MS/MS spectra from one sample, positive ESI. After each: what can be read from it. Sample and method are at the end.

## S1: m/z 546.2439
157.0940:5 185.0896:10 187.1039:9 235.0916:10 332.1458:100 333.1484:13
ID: C22H36N5O11+; most likely C22H35N5O11 as [M+H]+. No structure assigned. (p = 0.97). Retention time: 0.7 min.
Peak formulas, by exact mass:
- m/z 185.0896 C6H11N5O2+•
- m/z 235.0916 C8H15N2O6+
Chance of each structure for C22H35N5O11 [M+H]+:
- CC(C)C(NC(=O)C(N)CC(=O)O)C(=O)N1CCCC1C(=O)NC(CO)C(=O)NC(CCC(=O)O)C(=O)O (in silico) 22%
- not listed 78%

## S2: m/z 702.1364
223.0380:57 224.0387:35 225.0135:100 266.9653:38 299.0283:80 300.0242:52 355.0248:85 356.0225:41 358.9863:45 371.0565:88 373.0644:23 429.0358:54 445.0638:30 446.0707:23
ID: Precursor ion composition C30H35BrF2NO11+; no structure assigned. Retention time: 7.9 min.
Peak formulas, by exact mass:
- m/z 224.0387 C6H10NO8+
- m/z 446.0707 C20H16NO11+

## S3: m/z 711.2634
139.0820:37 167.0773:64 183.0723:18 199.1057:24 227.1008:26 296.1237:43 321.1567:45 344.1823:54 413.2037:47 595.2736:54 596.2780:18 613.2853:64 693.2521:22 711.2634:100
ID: Ion C37H34F3N8O4+; neutral C37H33F3N8O4, RDBE 24; structure open. Retention time: 1.4 min.
Peak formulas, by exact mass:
- m/z 613.2853 C36H34FN8O+
- m/z 693.2521 C37H32F3N8O3+
- m/z 711.2634 precursor

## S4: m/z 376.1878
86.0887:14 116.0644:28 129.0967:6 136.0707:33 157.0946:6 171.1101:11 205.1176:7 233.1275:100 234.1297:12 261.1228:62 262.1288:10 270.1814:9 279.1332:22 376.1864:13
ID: C19H26N3O5+; most likely C19H25N3O5 as [M+H]+. No structure assigned. (p = 0.98). Retention time: 1.1 min.
Peak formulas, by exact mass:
- m/z 136.0707 C3H10N3O3+
- m/z 205.1176 C8H17N2O4+
- m/z 233.1275 C13H17N2O2+
- m/z 261.1228 C14H17N2O3+
- m/z 279.1332 C14H19N2O4+
- m/z 376.1864 precursor
Chance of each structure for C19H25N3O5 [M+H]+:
- Pro-Tyr-Pro, O=C(NC(Cc1ccc(O)cc1)C(=O)N1CCCC1C(=O)O)C1CCCN1 8%
- Tyr-Pro-Pro, NC(Cc1ccc(O)cc1)C(=O)N1CCCC1C(=O)N1CCCC1C(=O)O 3%
- not listed 89%

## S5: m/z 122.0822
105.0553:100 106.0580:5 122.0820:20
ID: Composition C4H12NO3+; not identified further. (p = 0.98). Retention time: 8.9 min.
Peak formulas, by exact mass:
- m/z 105.0553 C4H9O3+
- m/z 122.0820 precursor

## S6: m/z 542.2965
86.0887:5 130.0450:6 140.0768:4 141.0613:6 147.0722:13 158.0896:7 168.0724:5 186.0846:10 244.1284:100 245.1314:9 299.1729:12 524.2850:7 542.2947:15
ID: C23H40N7O8+; most likely C23H39N7O8 as [M+H]+. No structure assigned. (p = 0.96). Retention time: 1.6 min.
Peak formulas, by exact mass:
- m/z 524.2850 C23H38N7O7+
- m/z 542.2947 precursor
Chance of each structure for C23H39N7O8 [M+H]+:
- CC(C)CC(NC(=O)CNC(=O)C(N)CCC(N)=O)C(=O)N1CCCC1C(=O)NC(CCC(N)=O)C(=O)O (in silico) 10%
- CCC(C)C(NC(=O)CNC(=O)C(N)CCC(N)=O)C(=O)N1CCCC1C(=O)NC(CCC(N)=O)C(=O)O (in silico) 3%
- not listed 87%

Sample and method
Species named by the depositors: Homo sapiens
Instrument: maXis
Preparation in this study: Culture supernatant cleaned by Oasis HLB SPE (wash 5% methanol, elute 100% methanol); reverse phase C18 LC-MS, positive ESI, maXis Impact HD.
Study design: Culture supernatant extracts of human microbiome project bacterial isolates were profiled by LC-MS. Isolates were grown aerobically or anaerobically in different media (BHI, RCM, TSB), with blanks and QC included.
Sample: strain: Enterococcus faecalis R712; extract: SPE, 100% methanol elution; medium: tryptic soy broth; setting: aerobic; method: C18 reverse phase, positive ESI, maXis Impact HD; material: culture supernatant
Title: HMP cultures full set
